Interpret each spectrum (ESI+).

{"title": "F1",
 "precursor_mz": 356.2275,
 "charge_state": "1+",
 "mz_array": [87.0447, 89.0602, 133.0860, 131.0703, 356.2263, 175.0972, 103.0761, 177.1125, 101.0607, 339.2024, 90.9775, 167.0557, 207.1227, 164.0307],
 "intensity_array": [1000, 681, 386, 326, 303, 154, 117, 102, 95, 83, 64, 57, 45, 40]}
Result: Ion C15H34NO8+, likely [M+NH4]+ of C15H30O8; structure open. Elutes at 4.3 min.
Structure candidates for C15H30O8 [M+NH4]+, most likely first: COCCOCCOCCOCCOCCOCCC(=O)OC: 0.40; COCCOCCOCCOCCOCCOCCOCC=O: 0.04; something else: 0.56

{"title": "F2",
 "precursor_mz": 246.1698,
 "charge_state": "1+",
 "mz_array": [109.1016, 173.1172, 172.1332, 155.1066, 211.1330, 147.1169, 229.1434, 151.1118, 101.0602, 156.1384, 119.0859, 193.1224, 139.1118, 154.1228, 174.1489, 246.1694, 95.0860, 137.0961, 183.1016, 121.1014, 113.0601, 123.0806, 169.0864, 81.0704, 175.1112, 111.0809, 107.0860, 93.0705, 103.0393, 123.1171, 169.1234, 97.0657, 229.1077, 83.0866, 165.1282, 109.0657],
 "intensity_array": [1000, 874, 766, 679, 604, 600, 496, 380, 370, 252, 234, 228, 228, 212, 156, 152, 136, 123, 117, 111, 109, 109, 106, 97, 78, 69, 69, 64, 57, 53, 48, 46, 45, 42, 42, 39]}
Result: Ion formula C12H24NO4+; adduct and structure open. Elutes at 4.3 min.

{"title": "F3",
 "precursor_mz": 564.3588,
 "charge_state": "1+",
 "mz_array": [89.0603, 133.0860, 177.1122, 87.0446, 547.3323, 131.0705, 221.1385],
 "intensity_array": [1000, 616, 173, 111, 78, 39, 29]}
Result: Neutral formula C24H50O13 ([M+NH4]+); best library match dodecaethylene glycol, SMILES OCCOCCOCCOCCOCCOCCOCCOCCOCCOCCOCCOCCO. Class: Organic oxygen compounds / Organooxygen compounds. Elutes at 4.4 min.

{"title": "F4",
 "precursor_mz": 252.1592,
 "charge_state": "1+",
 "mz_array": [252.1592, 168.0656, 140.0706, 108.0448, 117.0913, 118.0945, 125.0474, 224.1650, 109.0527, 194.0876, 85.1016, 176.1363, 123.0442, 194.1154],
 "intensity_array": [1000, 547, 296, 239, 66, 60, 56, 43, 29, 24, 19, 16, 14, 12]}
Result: Ion C14H22NO3+, likely [M+H]+ of C14H21NO3; structure open. Elutes at 4.5 min.

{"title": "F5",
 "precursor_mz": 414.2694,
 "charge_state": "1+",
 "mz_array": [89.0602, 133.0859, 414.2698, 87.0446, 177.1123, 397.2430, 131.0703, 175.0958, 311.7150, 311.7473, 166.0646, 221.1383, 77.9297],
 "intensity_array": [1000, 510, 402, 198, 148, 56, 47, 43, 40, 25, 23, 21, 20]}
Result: Ion formula C18H40NO9+; adduct and structure open. Class: Organooxygen compounds. Elutes at 4.6 min.
Structure candidates, most likely first: C=COCCOCCOCCOCCOCCOCCOCCOCCO as [M+NH4]+: 0.45; NCCOCCOCCOCCOCCOCCOCCOCCOCCO as [M+H]+: 0.21; CCCC(=O)OCCOCCOCCOCCOCCOCCOCCO as [M+NH4]+: 0.04; something else: 0.30

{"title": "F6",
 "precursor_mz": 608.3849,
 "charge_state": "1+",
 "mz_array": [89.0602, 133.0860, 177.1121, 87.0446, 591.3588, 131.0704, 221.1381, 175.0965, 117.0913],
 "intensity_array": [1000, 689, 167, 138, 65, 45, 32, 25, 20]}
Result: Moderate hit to HO-PEG13-OH, OCCOCCOCCOCCOCCOCCOCCOCCOCCOCCOCCOCCOCCO; C26H54O14 as [M+NH4]+. The formula is firmer than the structure. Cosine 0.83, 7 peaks. Elutes at 4.6 min.

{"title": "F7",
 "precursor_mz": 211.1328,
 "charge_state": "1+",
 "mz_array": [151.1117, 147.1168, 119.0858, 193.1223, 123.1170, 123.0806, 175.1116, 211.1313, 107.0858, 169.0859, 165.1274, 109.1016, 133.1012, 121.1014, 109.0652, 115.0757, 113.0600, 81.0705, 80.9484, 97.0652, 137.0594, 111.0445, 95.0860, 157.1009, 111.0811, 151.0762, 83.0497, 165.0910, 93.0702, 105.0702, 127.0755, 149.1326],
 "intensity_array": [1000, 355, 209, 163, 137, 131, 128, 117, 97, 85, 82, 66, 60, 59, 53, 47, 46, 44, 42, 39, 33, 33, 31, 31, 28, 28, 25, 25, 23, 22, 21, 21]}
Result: Ion formula C12H19O3+; adduct and structure open. Elutes at 4.6 min.

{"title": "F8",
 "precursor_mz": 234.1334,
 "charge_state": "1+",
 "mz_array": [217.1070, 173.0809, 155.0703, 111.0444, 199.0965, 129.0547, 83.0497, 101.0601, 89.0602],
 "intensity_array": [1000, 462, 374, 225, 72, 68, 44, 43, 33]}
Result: Ion formula C10H20NO5+; adduct and structure open. Elutes at 4.6 min.

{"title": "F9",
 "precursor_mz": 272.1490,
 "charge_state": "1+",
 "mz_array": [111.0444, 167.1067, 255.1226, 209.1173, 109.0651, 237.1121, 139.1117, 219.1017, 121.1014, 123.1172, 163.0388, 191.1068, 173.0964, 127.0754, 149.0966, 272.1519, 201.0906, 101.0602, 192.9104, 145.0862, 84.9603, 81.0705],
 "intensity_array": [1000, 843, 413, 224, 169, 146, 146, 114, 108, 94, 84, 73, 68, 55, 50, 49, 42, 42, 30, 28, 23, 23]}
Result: Ion C13H22NO5+, likely [M+NH4]+ of C13H18O5; structure open. Elutes at 4.7 min.

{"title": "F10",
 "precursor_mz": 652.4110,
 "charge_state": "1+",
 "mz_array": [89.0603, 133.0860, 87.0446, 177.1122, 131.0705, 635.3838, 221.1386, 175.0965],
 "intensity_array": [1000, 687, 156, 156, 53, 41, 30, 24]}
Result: C28H58O15, [M+NH4]+: HO-PEG14-OH or an isomer (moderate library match). O(CCOCCOCCOCCO)CCOCCOCCOCCOCCOCCOCCOCCOCCOCCO. Elutes at 4.7 min.

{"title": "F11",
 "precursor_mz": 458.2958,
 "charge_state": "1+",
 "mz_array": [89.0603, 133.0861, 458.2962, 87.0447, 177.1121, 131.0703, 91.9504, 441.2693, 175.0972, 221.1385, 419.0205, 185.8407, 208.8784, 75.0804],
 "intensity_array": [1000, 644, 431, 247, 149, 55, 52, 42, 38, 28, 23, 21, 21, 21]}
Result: Ion C20H44NO10+, likely [M+NH4]+ of C20H40O10; structure open. Elutes at 4.8 min.
Structure candidates, most likely first: 1,4,7,10,13,16,19,22,25,28-decaoxacyclotriacontane, C1COCCOCCOCCOCCOCCOCCOCCOCCOCCO1 as [M+NH4]+: 0.15; NCCOCCOCCOCCOCCOCCOCCOCCOCCOCCO as [M+H]+: 0.11; C=COCCOCCOCCOCCOCCOCCOCCOCCOCCO as [M+NH4]+ (in silico): 0.08; something else: 0.66

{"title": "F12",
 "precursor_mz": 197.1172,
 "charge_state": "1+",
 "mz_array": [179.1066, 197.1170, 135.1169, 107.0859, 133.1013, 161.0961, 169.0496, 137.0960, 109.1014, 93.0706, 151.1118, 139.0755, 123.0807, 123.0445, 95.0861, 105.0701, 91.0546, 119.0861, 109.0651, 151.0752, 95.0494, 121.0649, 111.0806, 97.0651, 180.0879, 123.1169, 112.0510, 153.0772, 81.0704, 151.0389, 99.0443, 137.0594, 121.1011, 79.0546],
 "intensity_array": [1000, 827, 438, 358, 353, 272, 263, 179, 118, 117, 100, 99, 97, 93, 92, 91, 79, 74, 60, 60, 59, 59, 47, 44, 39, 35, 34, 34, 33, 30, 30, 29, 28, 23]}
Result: Loliolide, C11H16O3, [M+H]+, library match (level 2). SMILES CC1(C)CC(O)CC2(C)OC(=O)C=C12. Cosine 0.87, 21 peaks. Elutes at 4.9 min.

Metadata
Acquired on: Q Exactive
Method: positive mode
Run type: blank
Dataset: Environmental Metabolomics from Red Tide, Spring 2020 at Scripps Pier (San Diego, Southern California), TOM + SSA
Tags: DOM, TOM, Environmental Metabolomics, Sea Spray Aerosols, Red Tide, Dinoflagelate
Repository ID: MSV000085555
